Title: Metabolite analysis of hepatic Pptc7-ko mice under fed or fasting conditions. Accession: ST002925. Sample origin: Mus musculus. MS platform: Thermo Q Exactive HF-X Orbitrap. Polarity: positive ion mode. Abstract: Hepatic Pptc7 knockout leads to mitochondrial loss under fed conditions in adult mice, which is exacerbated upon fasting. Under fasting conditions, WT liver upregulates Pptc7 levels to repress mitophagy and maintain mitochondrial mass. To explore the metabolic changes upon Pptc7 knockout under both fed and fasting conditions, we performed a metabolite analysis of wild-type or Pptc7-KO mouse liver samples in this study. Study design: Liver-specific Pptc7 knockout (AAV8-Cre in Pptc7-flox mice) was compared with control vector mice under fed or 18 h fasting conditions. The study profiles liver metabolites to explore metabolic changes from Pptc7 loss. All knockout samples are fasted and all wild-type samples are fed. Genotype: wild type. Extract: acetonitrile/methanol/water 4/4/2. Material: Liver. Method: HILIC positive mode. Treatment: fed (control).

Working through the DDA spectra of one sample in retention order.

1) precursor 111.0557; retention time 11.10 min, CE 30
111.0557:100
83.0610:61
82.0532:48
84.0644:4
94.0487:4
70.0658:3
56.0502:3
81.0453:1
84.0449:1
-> C5H7N2O+; most likely C5H6N2O as [M+H]+. No structure assigned. Likely class: Azoles. Estimated probability 0.98.
Peak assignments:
- 111.0557 = C5H7N2O+ precursor
- 83.0610 = C4H7N2+ (CO lost)
- 56.0502 = C3H6N+ (C2HNO lost)
Ranked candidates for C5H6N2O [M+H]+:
- Imidazole-4-acetaldehyde, O=CCc1c[nH]cn1, p=0.48
- other, p=0.52

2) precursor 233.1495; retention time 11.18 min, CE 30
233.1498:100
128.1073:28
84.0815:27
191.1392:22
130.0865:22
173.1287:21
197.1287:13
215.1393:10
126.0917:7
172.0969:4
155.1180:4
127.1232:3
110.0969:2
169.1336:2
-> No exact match. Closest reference: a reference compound, CCCNCCCCC(NC(C)=O)C(=O)O ([M+H]+ 231.1703), shifted by +1.9793 (+O -CH2). Formula C10H20N2O4, [M+H]+.
Peak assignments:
- 233.1498 = C10H21N2O4+ precursor
- 215.1393 = C10H19N2O3+ (H2O lost)
- 197.1287 = C10H17N2O2+ (2 H2O lost)
- 191.1392 = C8H19N2O3+ (C2H2O lost)
- 173.1287 = C8H17N2O2+ (C2H4O2 lost)
- 172.0969 = C8H14NO3+ (C2H7NO lost)
- 130.0865 = C6H12NO2+
- 128.1073 = C7H14NO+
- 126.0917 = C7H12NO+
- 84.0815 = C5H10N+

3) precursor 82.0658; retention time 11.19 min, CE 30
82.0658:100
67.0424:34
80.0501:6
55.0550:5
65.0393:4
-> The ion is C5H8N+. Estimated probability 0.92.
Peak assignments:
- 82.0658 = C5H8N+ precursor
- 65.0393 = C5H5+ (NH3 lost)
- 55.0550 = C4H7+ (HCN lost)
Ranked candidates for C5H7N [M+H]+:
- 2-Methyl-1H-pyrrole, Cc1ccc[nH]1, p=0.14
- 1-Methylpyrrole, Cn1cccc1, p=0.06
- other, p=0.80

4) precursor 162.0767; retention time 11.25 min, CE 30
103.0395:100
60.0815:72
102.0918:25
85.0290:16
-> The ion is C6H12NO4+. Estimated probability 1.00.
Peak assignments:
- 103.0395 = C4H7O3+ (C2H5NO lost)
- 85.0290 = C4H5O2+ (C2H7NO2 lost)
- 60.0815 = C3H10N+
Ranked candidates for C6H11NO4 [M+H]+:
- 3-aminoadipic acid, NC(CCC(=O)O)CC(=O)O, p=0.05
- Aminoadipate, NC(CCCC(=O)O)C(=O)O, p=0.04
- 6-amino-4-hydroxy-6-oxohexanoic acid, NC(=O)CC(O)CCC(=O)O, p=0.04
- other, p=0.87

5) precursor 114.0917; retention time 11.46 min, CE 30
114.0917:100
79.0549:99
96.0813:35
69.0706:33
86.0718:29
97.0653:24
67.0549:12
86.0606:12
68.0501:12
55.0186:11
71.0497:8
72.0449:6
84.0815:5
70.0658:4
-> The ion is C6H12NO+. Estimated probability 1.00.
Peak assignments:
- 114.0917 = C6H12NO+ precursor
- 97.0653 = C6H9O+ (NH3 lost)
- 96.0813 = C6H10N+ (H2O lost)
- 86.0606 = C4H8NO+ (C2H4 lost)
- 84.0815 = C5H10N+ (CH2O lost)
- 79.0549 = C6H7+ (H2O + NH3 lost)
- 72.0449 = C3H6NO+ (C3H6 lost)
- 71.0497 = C4H7O+ (C2H5N lost)
- 70.0658 = C4H8N+ (C2H4O lost)
- 69.0706 = C5H9+ (CH3NO lost)
- 68.0501 = C4H6N+ (C2H6O lost)
- 67.0549 = C5H7+ (CH5NO lost)
- 55.0186 = C3H3O+ (C3H9N lost)

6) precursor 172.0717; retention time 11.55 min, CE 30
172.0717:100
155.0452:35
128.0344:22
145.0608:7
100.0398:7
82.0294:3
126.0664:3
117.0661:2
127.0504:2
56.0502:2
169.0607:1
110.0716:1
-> The ion is C6H10N3O3+. Estimated probability 0.99.
Peak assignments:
- 172.0717 = C6H10N3O3+ precursor
- 155.0452 = C6H7N2O3+ (NH3 lost)
- 145.0608 = C5H9N2O3+ (HCN lost)
- 128.0344 = C5H6NO3+ (CH4N2 lost)
- 127.0504 = C5H7N2O2+ (CH3NO lost)
- 126.0664 = C5H8N3O+ (CH2O2 lost)
- 117.0661 = C4H9N2O2+ (C2HNO lost)
- 100.0398 = C4H6NO2+ (C2H4N2O lost)
- 82.0294 = C4H4NO+ (C2H6N2O2 lost)
- 56.0502 = C3H6N+

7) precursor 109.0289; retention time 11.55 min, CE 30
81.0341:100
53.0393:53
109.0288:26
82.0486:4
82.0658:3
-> The ion is C6H5O2+. Estimated probability 1.00.
Peak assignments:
- 109.0288 = C6H5O2+ precursor
- 81.0341 = C5H5O+ (CO lost)
- 53.0393 = C4H5+ (C2O2 lost)
Ranked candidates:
- 5-Hydroxymethyl-2-furancarboxaldehyde, O=Cc1ccc(CO)o1 as [M+H-H2O]+, p=0.07
- 1,4-benzoquinone, O=C1C=CC(=O)C=C1 as [M+H]+, p=0.06
- O=CC1=CC=C1C=O as [M+H]+ (in silico), p=0.03
- other, p=0.84

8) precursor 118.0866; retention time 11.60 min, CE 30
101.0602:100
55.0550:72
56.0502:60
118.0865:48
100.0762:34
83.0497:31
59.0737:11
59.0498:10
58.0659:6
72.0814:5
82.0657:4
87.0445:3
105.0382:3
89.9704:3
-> The ion is C5H12NO2+. Possibly formed in the source. Estimated probability 1.00.
Peak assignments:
- 118.0865 = C5H12NO2+ precursor
- 101.0602 = C5H9O2+ (NH3 lost)
- 100.0762 = C5H10NO+ (H2O lost)
- 83.0497 = C5H7O+ (H2O + NH3 lost)
- 82.0657 = C5H8N+ (2 H2O lost)
- 72.0814 = C4H10N+ (CH2O2 lost)
- 59.0498 = C3H7O+ (C2H5NO lost)
- 58.0659 = C3H8N+ (C2H4O2 lost)
- 56.0502 = C3H6N+ (C2H6O2 lost)
- 55.0550 = C4H7+ (CH5NO2 lost)

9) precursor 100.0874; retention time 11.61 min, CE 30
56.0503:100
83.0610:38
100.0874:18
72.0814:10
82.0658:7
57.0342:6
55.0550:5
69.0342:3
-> C4H10N3+; most likely C4H9N3 as [M+H]+. No structure assigned. Estimated probability 0.95.
Peak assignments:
- 100.0874 = C4H10N3+ precursor
- 83.0610 = C4H7N2+ (NH3 lost)
- 56.0503 = C3H6N+ (CH4N2 lost)
Ranked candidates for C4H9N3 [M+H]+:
- 2,4-diaminobutanenitrile, N#CC(N)CCN, p=0.11
- other, p=0.89

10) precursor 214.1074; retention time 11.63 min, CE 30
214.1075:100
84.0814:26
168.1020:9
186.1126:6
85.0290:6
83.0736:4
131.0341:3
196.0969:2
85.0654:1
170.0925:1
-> The ion is C10H16NO4+. Estimated probability 1.00.
Peak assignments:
- 214.1075 = C10H16NO4+ precursor
- 196.0969 = C10H14NO3+ (H2O lost)
- 186.1126 = C9H16NO3+ (CO lost)
- 168.1020 = C9H14NO2+ (CH2O2 lost)
- 131.0341 = C5H7O4+ (C5H9N lost)
- 85.0290 = C4H5O2+
- 84.0814 = C5H10N+

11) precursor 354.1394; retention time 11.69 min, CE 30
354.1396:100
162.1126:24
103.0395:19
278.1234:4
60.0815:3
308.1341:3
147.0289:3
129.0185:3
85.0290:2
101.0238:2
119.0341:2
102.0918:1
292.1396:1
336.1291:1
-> C13H24NO10+; most likely C13H23NO10 as [M+H]+. No structure assigned. Estimated probability 0.95.
Peak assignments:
- 354.1396 = C13H24NO10+ precursor
- 308.1341 = C12H22NO8+ (CH2O2 lost)
- 292.1396 = C12H22NO7+ (CH2O3 lost)
- 278.1234 = C11H20NO7+ (C2H4O3 lost)
- 162.1126 = C7H16NO3+
- 147.0289 = C5H7O5+
- 129.0185 = C5H5O4+
- 119.0341 = C4H7O4+
- 103.0395 = C4H7O3+
- 102.0918 = C5H12NO+
- 101.0238 = C4H5O3+
- 85.0290 = C4H5O2+
- 60.0815 = C3H10N+
Ranked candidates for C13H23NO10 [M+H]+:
- C[N+](C)(C)CC(CC(=O)[O-])OC(=O)C(O)C(O)C(O)C(O)C(=O)O (in silico), p=0.17
- other, p=0.83

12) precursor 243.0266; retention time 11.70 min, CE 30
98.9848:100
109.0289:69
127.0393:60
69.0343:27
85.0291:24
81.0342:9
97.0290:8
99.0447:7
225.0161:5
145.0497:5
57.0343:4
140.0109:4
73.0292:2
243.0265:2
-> The ion is C6H12O8P+. Estimated probability 1.00.
Peak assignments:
- 243.0265 = C6H12O8P+ precursor
- 225.0161 = C6H10O7P+ (H2O lost)
- 145.0497 = C6H9O4+ (H3PO4 lost)
- 127.0393 = C6H7O3+
- 109.0289 = C6H5O2+
- 99.0447 = C5H7O2+
- 98.9848 = H4O4P+
- 97.0290 = C5H5O2+
- 85.0291 = C4H5O2+
- 81.0342 = C5H5O+
- 69.0343 = C4H5O+

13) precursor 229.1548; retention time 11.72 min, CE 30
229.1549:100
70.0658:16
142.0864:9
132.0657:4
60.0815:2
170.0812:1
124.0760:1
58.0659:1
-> The ion is C11H21N2O3+. Estimated probability 0.99.
Peak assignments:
- 229.1549 = C11H21N2O3+ precursor
- 170.0812 = C8H12NO3+ (C3H9N lost)
- 142.0864 = C7H12NO2+ (C4H9NO lost)
- 132.0657 = C5H10NO3+ (C6H11N lost)
- 124.0760 = C7H10NO+
- 70.0658 = C4H8N+
- 60.0815 = C3H10N+
Ranked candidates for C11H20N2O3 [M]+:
- Tmap, CC(C(=O)N1CCCC1C(=O)[O-])[N+](C)(C)C, p=0.30
- other, p=0.70

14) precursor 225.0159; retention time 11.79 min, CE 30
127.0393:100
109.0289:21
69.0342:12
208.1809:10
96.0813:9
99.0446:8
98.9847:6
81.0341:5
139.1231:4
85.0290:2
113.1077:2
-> The ion is C6H10O7P+. Estimated probability 1.00.
Peak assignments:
- 127.0393 = C6H7O3+ (H3PO4 lost)
- 109.0289 = C6H5O2+
- 99.0446 = C5H7O2+
- 98.9847 = H4O4P+
- 81.0341 = C5H5O+
- 69.0342 = C4H5O+

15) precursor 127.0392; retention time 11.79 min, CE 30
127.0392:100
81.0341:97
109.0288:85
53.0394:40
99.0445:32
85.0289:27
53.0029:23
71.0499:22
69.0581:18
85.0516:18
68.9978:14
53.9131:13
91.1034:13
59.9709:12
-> The ion is C6H7O3+. Estimated probability 1.00.
Peak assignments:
- 127.0392 = C6H7O3+ precursor
- 109.0288 = C6H5O2+ (H2O lost)
- 99.0445 = C5H7O2+ (CO lost)
- 85.0289 = C4H5O2+ (C2H2O lost)
- 81.0341 = C5H5O+ (CH2O2 lost)
- 71.0499 = C4H7O+ (C2O2 lost)
- 68.9978 = C3HO2+ (C3H6O lost)
- 53.0394 = C4H5+ (C2H2O3 lost)
- 53.0029 = C3HO+ (C3H6O2 lost)

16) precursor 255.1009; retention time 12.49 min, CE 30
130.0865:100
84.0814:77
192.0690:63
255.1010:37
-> C8H19N2O5S+; most likely C8H18N2O5S as [M+H]+. No structure assigned. Estimated probability 0.99.
Peak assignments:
- 255.1010 = C8H19N2O5S+ precursor
- 192.0690 = C7H14NO3S+ (CH5NO2 lost)
- 130.0865 = C6H12NO2+
- 84.0814 = C5H10N+
Ranked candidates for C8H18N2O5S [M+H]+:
- NC(CCCCNCCS(=O)(=O)O)C(=O)O (in silico), p=0.23
- other, p=0.77

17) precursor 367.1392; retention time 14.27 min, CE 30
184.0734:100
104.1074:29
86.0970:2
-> The ion is C10H29N2O8P2+. This ion alone may not settle the call. Estimated probability 0.98.
Peak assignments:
- 184.0734 = C5H15NO4P+
- 104.1074 = C5H14NO+

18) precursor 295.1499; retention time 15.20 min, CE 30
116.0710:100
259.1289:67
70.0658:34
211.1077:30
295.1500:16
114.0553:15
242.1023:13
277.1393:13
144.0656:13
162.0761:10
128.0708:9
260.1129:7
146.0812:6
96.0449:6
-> C11H23N2O7+; most likely C11H22N2O7 as [M+H]+. No structure assigned. Likely class: Carboxylic acids and derivatives. Estimated probability 1.00.
Peak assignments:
- 295.1500 = C11H23N2O7+ precursor
- 277.1393 = C11H21N2O6+ (H2O lost)
- 260.1129 = C11H18NO6+ (H2O + NH3 lost)
- 259.1289 = C11H19N2O5+ (2 H2O lost)
- 242.1023 = C11H16NO5+ (2 H2O + NH3 lost)
- 211.1077 = C10H15N2O3+ (CH8O4 lost)
- 162.0761 = C6H12NO4+
- 146.0812 = C6H12NO3+
- 144.0656 = C6H10NO3+
- 128.0708 = C6H10NO2+
- 116.0710 = C5H10NO2+
- 114.0553 = C5H8NO2+
- 96.0449 = C5H6NO+
- 70.0658 = C4H8N+
Ranked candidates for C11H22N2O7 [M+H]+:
- NCCCC(NCC(=O)C(O)C(O)C(O)CO)C(=O)O, p=0.15
- NC(CCCNCC(=O)C(O)C(O)C(O)CO)C(=O)O (in silico), p=0.12
- NC(CCCNCC1(O)OCC(O)C(O)C1O)C(=O)O, p=0.04
- other, p=0.69

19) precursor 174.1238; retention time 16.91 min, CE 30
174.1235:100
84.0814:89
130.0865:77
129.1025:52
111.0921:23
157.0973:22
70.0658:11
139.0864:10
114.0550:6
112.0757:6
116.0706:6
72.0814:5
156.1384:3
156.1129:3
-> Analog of N2-Formyl Lysine (NCCCCC(N=CO)C(=O)O); mass difference -0.9840, +HN -O. Ion C7H16N3O2+, neutral C7H15N3O2. Reads as O replaced by NH (such as acid to amide). The formula is firmer than the structure.
Peak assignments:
- 174.1235 = C7H16N3O2+ precursor
- 157.0973 = C7H13N2O2+ (NH3 lost)
- 156.1129 = C7H14N3O+ (H2O lost)
- 139.0864 = C7H11N2O+ (H2O + NH3 lost)
- 130.0865 = C6H12NO2+ (CH4N2 lost)
- 129.1025 = C6H13N2O+ (CH3NO lost)
- 112.0757 = C6H10NO+ (CH6N2O lost)
- 111.0921 = C6H11N2+ (CH5NO2 lost)
- 84.0814 = C5H10N+ (C2H6N2O2 lost)

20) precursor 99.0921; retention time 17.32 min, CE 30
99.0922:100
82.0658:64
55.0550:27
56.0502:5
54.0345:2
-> The ion is C5H11N2+. Likely class: Organonitrogen compounds. Estimated probability 1.00.
Peak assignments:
- 99.0922 = C5H11N2+ precursor
- 82.0658 = C5H8N+ (NH3 lost)
- 56.0502 = C3H6N+ (C2H5N lost)
- 55.0550 = C4H7+ (CH4N2 lost)
Ranked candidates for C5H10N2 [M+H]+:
- 5-aminopentanenitrile, N#CCCCCN, p=0.44
- other, p=0.56

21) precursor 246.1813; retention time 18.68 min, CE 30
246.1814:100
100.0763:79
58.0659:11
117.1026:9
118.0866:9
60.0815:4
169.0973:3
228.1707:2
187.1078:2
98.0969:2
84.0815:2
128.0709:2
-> C11H24N3O3+; most likely C11H24N3O3 as [M]+. No structure assigned. Estimated probability 0.71.
Peak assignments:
- 246.1814 = C11H24N3O3+ precursor
- 169.0973 = C8H13N2O2+ (C3H11NO lost)
- 118.0866 = C5H12NO2+
- 117.1026 = C5H13N2O+
- 100.0763 = C5H10NO+
- 60.0815 = C3H10N+
- 58.0659 = C3H8N+
Ranked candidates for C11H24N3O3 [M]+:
- C[N+](C)(C)CC(=O)NCCCCC(N)C(=O)O, p=0.22
- C[N+](C)(C)CC(=O)NC(CCCCN)C(=O)O (in silico), p=0.12
- other, p=0.66

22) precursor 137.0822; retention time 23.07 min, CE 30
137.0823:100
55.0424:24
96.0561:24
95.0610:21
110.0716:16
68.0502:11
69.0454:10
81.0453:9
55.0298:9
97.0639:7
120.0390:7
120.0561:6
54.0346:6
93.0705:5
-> The ion is C6H9N4+. Estimated probability 0.99.
Peak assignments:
- 137.0823 = C6H9N4+ precursor
- 120.0561 = C6H6N3+ (NH3 lost)
- 110.0716 = C5H8N3+ (HCN lost)
- 96.0561 = C4H6N3+ (C2H3N lost)
- 95.0610 = C5H7N2+ (CH2N2 lost)
- 81.0453 = C4H5N2+ (C2H4N2 lost)
- 69.0454 = C3H5N2+ (C3H4N2 lost)
- 68.0502 = C4H6N+ (C2H3N3 lost)
- 55.0298 = C2H3N2+ (C4H6N2 lost)
- 54.0346 = C3H4N+ (C3H5N3 lost)
